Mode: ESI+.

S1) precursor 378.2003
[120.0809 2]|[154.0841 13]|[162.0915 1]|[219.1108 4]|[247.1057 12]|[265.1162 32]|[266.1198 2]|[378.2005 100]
Ion C17H29N3NaO5+, likely [M+Na]+ of C17H29N3O5; structure open. (p = 0.98). Retention time: 205 s.
Chance of each structure for C17H29N3O5 [M+Na]+: CC(C)CC(NC(=O)C(CC(C)C)NC(=O)C1CCC(=O)N1)C(=O)O (in silico) 0.05; CCC(C)C(NC(=O)C1CCC(=O)N1)C(=O)NC(CC(C)C)C(=O)O (in silico) 0.04; CCC(C)C(NC(=O)C(NC(=O)C1CCC(=O)N1)C(C)CC)C(=O)O (in silico) 0.03; CCC(C)C(NC(=O)C(CC(C)C)NC(=O)C1CCC(=O)N1)C(=O)O (in silico) 0.03; not listed 0.85
Assigned peaks: 378.2005 C17H29N3NaO5+ (precursor); 265.1162 C11H18N2NaO4+; 247.1057 C11H16N2NaO3+; 219.1108 C10H16N2NaO2+; 162.0915 C10H12NO+; 154.0841 C6H13NNaO2+; 120.0809 C8H10N+

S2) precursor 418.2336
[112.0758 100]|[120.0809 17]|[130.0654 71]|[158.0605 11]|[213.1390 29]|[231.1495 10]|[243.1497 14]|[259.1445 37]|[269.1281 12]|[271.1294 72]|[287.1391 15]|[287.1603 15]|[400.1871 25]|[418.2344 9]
Ion C22H32N3O5+, likely [M+H]+ of C22H31N3O5; structure open. (p = 0.99). Retention time: 215 s.
Assigned peaks: 418.2344 C22H32N3O5+ (precursor); 287.1603 C13H23N2O5+; 287.1391 C16H19N2O3+; 271.1294 C12H19N2O5+; 269.1281 C16H17N2O2+; 259.1445 C15H19N2O2+; 243.1497 C15H19N2O+; 231.1495 C14H19N2O+; 213.1390 C14H17N2+; 158.0605 C10H8NO+; 130.0654 C9H8N+; 120.0809 C8H10N+; 112.0758 C6H10NO+

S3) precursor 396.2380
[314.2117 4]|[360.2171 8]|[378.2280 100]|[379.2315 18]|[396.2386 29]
Ion C21H34NO6+, likely [M+H]+ of C21H33NO6; structure open. (p = 0.84). Retention time: 217 s.
Assigned peaks: 396.2386 C21H34NO6+ (precursor); 378.2280 C21H32NO5+; 360.2171 C21H30NO4+; 314.2117 C20H28NO2+

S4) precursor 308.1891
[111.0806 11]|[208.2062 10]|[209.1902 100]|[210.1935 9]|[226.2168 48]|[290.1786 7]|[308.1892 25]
Ion C14H30NO4S+, likely [M+H]+ of C14H29NO4S; structure open. (p = 0.91). Retention time: 227 s.
Assigned peaks: 308.1892 C14H30NO4S+ (precursor); 290.1786 C14H28NO3S+; 226.2168 C14H28NO+; 209.1902 C14H25O+; 208.2062 C14H26N+; 111.0806 C7H11O+

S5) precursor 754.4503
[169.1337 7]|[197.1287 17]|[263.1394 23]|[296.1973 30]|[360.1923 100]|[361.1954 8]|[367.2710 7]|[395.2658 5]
Ion formula C39H60N7O8+; adduct and structure open. Class: Polypeptides. (p = 0.92). Retention time: 232 s.
Assigned peaks: 367.2710 C19H35N4O3+; 296.1973 C15H26N3O3+; 263.1394 C14H19N2O3+; 197.1287 C10H17N2O2+; 169.1337 C9H17N2O+

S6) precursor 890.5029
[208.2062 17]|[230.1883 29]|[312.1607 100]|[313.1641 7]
No annotation. Retention time: 235 s.

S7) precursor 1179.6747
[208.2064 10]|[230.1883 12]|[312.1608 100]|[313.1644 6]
No annotation. Retention time: 235 s.

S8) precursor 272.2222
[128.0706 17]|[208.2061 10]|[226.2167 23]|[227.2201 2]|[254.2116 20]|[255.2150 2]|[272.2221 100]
Ion C15H30NO3+, likely [M+H]+ of C15H29NO3; structure open. Class: Carboxylic acids and derivatives. (p = 0.99). Retention time: 241 s.
Assigned peaks: 272.2221 C15H30NO3+ (precursor); 254.2116 C15H28NO2+; 226.2167 C14H28NO+; 208.2061 C14H26N+; 128.0706 C6H10NO2+

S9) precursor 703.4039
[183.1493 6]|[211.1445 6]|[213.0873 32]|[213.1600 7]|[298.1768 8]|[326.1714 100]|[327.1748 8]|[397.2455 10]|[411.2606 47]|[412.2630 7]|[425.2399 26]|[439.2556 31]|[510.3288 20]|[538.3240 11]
Ion C35H55N6O9+, likely [M+H]+ of C35H54N6O9; structure open. (p = 0.98). Retention time: 243 s.
Assigned peaks: 538.3240 C26H44N5O7+; 510.3288 C25H44N5O6+; 439.2556 C21H35N4O6+; 425.2399 C20H33N4O6+; 397.2455 C19H33N4O5+; 326.1714 C15H24N3O5+; 298.1768 C14H24N3O4+; 213.1600 C11H21N2O2+; 213.0873 C9H13N2O4+; 211.1445 C11H19N2O2+; 183.1493 C10H19N2O+

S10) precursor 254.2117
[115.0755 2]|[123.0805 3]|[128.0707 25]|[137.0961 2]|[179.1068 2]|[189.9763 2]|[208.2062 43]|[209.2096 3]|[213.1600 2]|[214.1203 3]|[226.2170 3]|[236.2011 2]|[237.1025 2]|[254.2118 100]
Ion formula C15H28NO2+; adduct and structure open. (p = 0.99). Retention time: 245 s.
Assigned peaks: 254.2118 C15H28NO2+ (precursor); 236.2011 C15H26NO+; 226.2170 C14H28NO+; 208.2062 C14H26N+; 137.0961 C9H13O+; 128.0707 C6H10NO2+; 123.0805 C8H11O+; 115.0755 C6H11O2+

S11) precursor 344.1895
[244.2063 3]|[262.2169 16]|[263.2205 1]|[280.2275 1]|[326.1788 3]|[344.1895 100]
Level 4: C17H29NO4S | [M+H]+. Retention time: 249 s.
Assigned peaks: 344.1895 C17H30NO4S+ (precursor); 326.1788 C17H28NO3S+; 280.2275 C17H30NO2+; 262.2169 C17H28NO+; 244.2063 C17H26N+

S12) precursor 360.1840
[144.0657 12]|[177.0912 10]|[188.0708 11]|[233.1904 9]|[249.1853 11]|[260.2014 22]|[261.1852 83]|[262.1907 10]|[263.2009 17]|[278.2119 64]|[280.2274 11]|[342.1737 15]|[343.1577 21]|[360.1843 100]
Precursor ion composition C17H30NO5S+; no structure assigned. Retention time: 249 s.
Assigned peaks: 360.1843 C17H30NO5S+ (precursor); 343.1577 C17H27O5S+; 342.1737 C17H28NO4S+; 280.2274 C17H30NO2+; 278.2119 C17H28NO2+; 263.2009 C17H27O2+; 261.1852 C17H25O2+; 260.2014 C17H26NO+; 249.1853 C16H25O2+; 233.1904 C16H25O+; 188.0708 C11H10NO2+; 177.0912 C11H13O2+; 144.0657 C6H10NO3+

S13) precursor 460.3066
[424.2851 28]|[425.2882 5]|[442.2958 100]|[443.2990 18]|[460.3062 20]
Tentative composition C27H42NO5+. (p = 0.69). Retention time: 253 s.
Assigned peaks: 460.3062 C27H42NO5+ (precursor); 442.2958 C27H40NO4+; 424.2851 C27H38NO3+

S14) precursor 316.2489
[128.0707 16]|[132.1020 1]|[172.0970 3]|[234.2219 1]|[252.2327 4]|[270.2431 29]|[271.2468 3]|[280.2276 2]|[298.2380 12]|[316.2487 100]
Ion formula C17H34NO4+; adduct and structure open. (p = 0.94). Retention time: 257 s.
Assigned peaks: 316.2487 C17H34NO4+ (precursor); 298.2380 C17H32NO3+; 280.2276 C17H30NO2+; 270.2431 C16H32NO2+; 252.2327 C16H30NO+; 234.2219 C16H28N+; 172.0970 C8H14NO3+; 132.1020 C6H14NO2+; 128.0707 C6H10NO2+

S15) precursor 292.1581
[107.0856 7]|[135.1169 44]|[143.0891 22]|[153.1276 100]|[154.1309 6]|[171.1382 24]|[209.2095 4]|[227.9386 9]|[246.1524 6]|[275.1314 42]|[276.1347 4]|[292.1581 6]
Ion formula C13H26NO4S+; adduct and structure open. Class: Carboxylic acids and derivatives. (p = 0.99). Retention time: 259 s.
Assigned peaks: 292.1581 C13H26NO4S+ (precursor); 275.1314 C13H23O4S+; 246.1524 C12H24NO2S+; 171.1382 C10H19O2+; 153.1276 C10H17O+; 143.0891 C8H15S+; 135.1169 C10H15+; 107.0856 C8H11+

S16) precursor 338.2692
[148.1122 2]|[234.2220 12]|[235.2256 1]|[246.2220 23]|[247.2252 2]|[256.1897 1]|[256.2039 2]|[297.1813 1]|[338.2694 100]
Ion formula C20H36NO3+; adduct and structure open. (p = 0.98). Retention time: 260 s.
Assigned peaks: 338.2694 C20H36NO3+ (precursor); 246.2220 C17H28N+; 234.2220 C16H28N+; 148.1122 C10H14N+

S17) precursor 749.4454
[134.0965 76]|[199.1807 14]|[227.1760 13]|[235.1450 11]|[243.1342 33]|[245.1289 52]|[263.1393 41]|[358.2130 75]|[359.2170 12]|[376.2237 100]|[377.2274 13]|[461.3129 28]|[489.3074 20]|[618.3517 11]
Ion C37H61N6O10+, likely [M+H]+ of C37H60N6O10; structure open. (p = 0.91). Retention time: 260 s.
Assigned peaks: 618.3517 C31H48N5O8+; 376.2237 C20H30N3O4+; 358.2130 C20H28N3O3+; 263.1393 C14H19N2O3+; 245.1289 C14H17N2O2+; 243.1342 C11H19N2O4+; 235.1450 C13H19N2O2+; 227.1760 C12H23N2O2+; 199.1807 C11H23N2O+; 134.0965 C9H12N+

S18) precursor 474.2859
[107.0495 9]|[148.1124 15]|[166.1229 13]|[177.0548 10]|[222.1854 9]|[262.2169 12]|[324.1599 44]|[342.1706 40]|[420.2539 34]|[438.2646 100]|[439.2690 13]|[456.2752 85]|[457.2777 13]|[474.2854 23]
Ion formula C27H40NO6+; adduct and structure open. (p = 0.98). Retention time: 261 s.
Assigned peaks: 474.2854 C27H40NO6+ (precursor); 456.2752 C27H38NO5+; 438.2646 C27H36NO4+; 420.2539 C27H34NO3+; 342.1706 C20H24NO4+; 262.2169 C17H28NO+; 222.1854 C14H24NO+; 177.0548 C10H9O3+; 166.1229 C10H16NO+; 148.1124 C10H14N+; 107.0495 C7H7O+

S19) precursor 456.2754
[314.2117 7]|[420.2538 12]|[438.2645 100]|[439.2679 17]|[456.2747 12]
Ion formula C27H38NO5+; adduct and structure open. (p = 1.00). Retention time: 266 s.
Assigned peaks: 456.2747 C27H38NO5+ (precursor); 438.2645 C27H36NO4+; 420.2538 C27H34NO3+; 314.2117 C20H28NO2+

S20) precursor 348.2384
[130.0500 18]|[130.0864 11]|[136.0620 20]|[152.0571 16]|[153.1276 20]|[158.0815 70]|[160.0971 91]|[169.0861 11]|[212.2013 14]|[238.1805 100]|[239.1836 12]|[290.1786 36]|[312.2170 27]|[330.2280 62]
Ion C17H34NO6+, likely [M+H]+ of C17H33NO6; structure open. (p = 0.92). Retention time: 270 s.
Chance of each structure for C17H33NO6 [M+H]+: CCCCCCCC(O)CC(=O)NCCCC(=O)OCC(O)CO (in silico) 0.07; not listed 0.93
Assigned peaks: 330.2280 C17H32NO5+; 312.2170 C17H30NO4+; 238.1805 C14H24NO2+; 212.2013 C13H26NO+; 169.0861 C9H13O3+; 160.0971 C7H14NO3+; 158.0815 C7H12NO3+; 153.1276 C10H17O+; 130.0864 C6H12NO2+; 130.0500 C5H8NO3+

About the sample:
Sample origin: Pseudomonas sp. GM24
MS platform: Q Exactive
Study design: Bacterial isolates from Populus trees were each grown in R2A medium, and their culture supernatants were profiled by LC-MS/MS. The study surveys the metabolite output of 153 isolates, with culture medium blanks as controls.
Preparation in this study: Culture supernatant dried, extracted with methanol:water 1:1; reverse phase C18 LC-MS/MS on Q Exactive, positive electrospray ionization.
Strain: Pseudomonas sp. GM24
Material: culture supernatant
Method: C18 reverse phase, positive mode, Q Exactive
Medium: R2A
Extract: methanol-water (1:1)
Study: Populus trees 153 microbial isolates
